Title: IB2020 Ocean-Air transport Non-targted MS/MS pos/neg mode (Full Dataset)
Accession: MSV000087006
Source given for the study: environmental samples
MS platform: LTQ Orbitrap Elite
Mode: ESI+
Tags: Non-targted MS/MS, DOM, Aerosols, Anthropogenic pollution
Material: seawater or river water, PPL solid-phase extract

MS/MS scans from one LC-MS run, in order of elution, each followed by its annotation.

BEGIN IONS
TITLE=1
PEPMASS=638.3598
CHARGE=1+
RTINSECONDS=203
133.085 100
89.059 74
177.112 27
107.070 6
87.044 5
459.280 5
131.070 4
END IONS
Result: C26H56NO16+; most likely C26H52O16 as [M+NH4]+. No structure assigned. Class: Organooxygen compounds. (p = 0.97).
Chance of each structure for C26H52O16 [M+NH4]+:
  OCCOCCOCCOCCOCCOCCOCCOCCOCCOCCOC1OC(CO)C(O)C(O)C1O (in silico): 0.18
  OCCOCCOCCOCCOCCOCCOCCOCCOCCOCCOCC1OC(O)C(O)C(O)C1O: 0.04
  none of these: 0.78
Peaks:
  87.044: C4H7O2+
  89.059: C4H9O2+
  107.070: C4H11O3+
  131.070: C6H11O3+
  177.112: C8H17O4+
  459.280: C20H43O11+

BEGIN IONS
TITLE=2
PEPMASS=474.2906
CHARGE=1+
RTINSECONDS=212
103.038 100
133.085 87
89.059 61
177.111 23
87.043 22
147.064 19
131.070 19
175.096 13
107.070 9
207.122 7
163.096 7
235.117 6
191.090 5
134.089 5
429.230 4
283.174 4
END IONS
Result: C20H44NO11+; most likely C20H40O11 as [M+NH4]+. No structure assigned. (p = 0.98).
Chance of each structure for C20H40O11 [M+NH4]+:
  CCOC(=O)COCCOCCOCCOCCOCCOCCOCCOCCO (in silico): 0.19
  none of these: 0.81
Peaks:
  87.043: C4H7O2+
  89.059: C4H9O2+
  103.038: C4H7O3+
  107.070: C4H11O3+
  131.070: C6H11O3+
  147.064: C6H11O4+
  163.096: C7H15O4+
  175.096: C8H15O4+
  177.111: C8H17O4+
  191.090: C8H15O5+
  207.122: C9H19O5+
  235.117: C10H19O6+
  283.174: C12H27O7+
  429.230: C18H37O11+ loss of C2H7N

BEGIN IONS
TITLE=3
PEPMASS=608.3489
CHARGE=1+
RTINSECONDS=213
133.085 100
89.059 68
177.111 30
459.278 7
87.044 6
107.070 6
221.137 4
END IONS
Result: C25H54NO15+; most likely C25H50O15 as [M+NH4]+. No structure assigned. Class: Organooxygen compounds. (p = 0.93).
Chance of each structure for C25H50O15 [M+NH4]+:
  OCCOCCOCCOCCOCCOCCOCCOCCOCCOCCOC1OCC(O)C(O)C1O (in silico): 0.13
  OCCOCCOCCOCCOCCOCCOCCOCCOCCOCCOC1OC(CO)C(O)C1O (in silico): 0.06
  O=C(O)OCCOCCOCCOCCOCCOCCOCCOCCOCCOCCOCCOCCO: 0.04
  none of these: 0.77
Peaks:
  87.044: C4H7O2+
  89.059: C4H9O2+
  107.070: C4H11O3+
  177.111: C8H17O4+
  221.137: C10H21O5+
  459.278: C20H43O11+

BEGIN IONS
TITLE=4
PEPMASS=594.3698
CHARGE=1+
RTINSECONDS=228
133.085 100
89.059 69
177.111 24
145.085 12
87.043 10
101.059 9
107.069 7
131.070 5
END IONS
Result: C25H56NO14+; most likely C25H52O14 as [M+NH4]+. No structure assigned. Class: Glycerolipids. (p = 0.97).
Chance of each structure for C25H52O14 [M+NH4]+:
  OCCOCCOCCOCCOCCOCCOCC(O)COCCOCCOCCOCCOCCO (in silico): 0.07
  OCCOCCOCCOCCOCCOCCOCCOCCOCCOCCOCCOCC(O)CO (in silico): 0.05
  COC(O)COCCOCCOCCOCCOCCOCCOCCOCCOCCOCCOCCO: 0.04
  OCCOCCOCCOCCOCCOCCOCCOCC(O)COCCOCCOCCOCCO (in silico): 0.03
  none of these: 0.81
Peaks:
  87.043: C4H7O2+
  89.059: C4H9O2+
  101.059: C5H9O2+
  107.069: C4H11O3+
  131.070: C6H11O3+
  145.085: C7H13O3+
  177.111: C8H17O4+

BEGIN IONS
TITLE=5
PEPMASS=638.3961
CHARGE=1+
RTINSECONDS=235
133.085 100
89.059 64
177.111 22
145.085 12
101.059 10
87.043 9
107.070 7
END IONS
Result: C27H60NO15+; most likely C27H56O15 as [M+NH4]+. No structure assigned. Class: Glycerolipids. (p = 0.95).
Chance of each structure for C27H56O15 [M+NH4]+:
  OCCOCCOCCOCCOCCOCCOCCOCCOCCOCCOCCOCOCCOCCO: 0.11
  OCCOCCOCCOCCOCCOCCOCC(O)COCCOCCOCCOCCOCCOCCO (in silico): 0.10
  none of these: 0.79
Peaks:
  87.043: C4H7O2+
  89.059: C4H9O2+
  101.059: C5H9O2+
  107.070: C4H11O3+
  145.085: C7H13O3+
  177.111: C8H17O4+

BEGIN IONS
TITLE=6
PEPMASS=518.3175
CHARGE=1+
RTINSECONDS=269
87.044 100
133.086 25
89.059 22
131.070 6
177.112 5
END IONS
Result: C22H48NO12+; most likely C22H44O12 as [M+NH4]+. No structure assigned. (p = 1.00).
Chance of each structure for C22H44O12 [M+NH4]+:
  CC(=O)OCCOCCOCCOCCOCCOCCOCCOCCOCCOCCO (in silico): 0.21
  COC(=O)CCOCCOCCOCCOCCOCCOCCOCCOCCOCCO: 0.03
  none of these: 0.76
Peaks:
  87.044: C4H7O2+
  89.059: C4H9O2+
  131.070: C6H11O3+
  177.112: C8H17O4+

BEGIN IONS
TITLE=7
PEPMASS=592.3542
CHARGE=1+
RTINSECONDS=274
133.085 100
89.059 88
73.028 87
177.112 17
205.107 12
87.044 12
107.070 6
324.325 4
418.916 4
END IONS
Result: C25H54NO14+; most likely C25H50O14 as [M+NH4]+. No structure assigned. Class: Carboxylic acids and derivatives. (p = 0.98).
Chance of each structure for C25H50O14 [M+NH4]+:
  O=COCCOCCOCCOCCOCCOCCOCCOCCOCCOCCOCCOCCO (in silico): 0.19
  COC(=O)COCCOCCOCCOCCOCCOCCOCCOCCOCCOCCOCCO: 0.05
  O=C(O)CCOCCOCCOCCOCCOCCOCCOCCOCCOCCOCCOCCO: 0.04
  none of these: 0.72
Peaks:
  73.028: C3H5O2+
  87.044: C4H7O2+
  89.059: C4H9O2+
  107.070: C4H11O3+
  177.112: C8H17O4+
  205.107: C9H17O5+
  324.325: C21H42NO+

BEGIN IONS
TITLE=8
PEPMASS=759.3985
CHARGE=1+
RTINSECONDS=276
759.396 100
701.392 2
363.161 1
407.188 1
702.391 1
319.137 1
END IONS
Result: Not annotated.
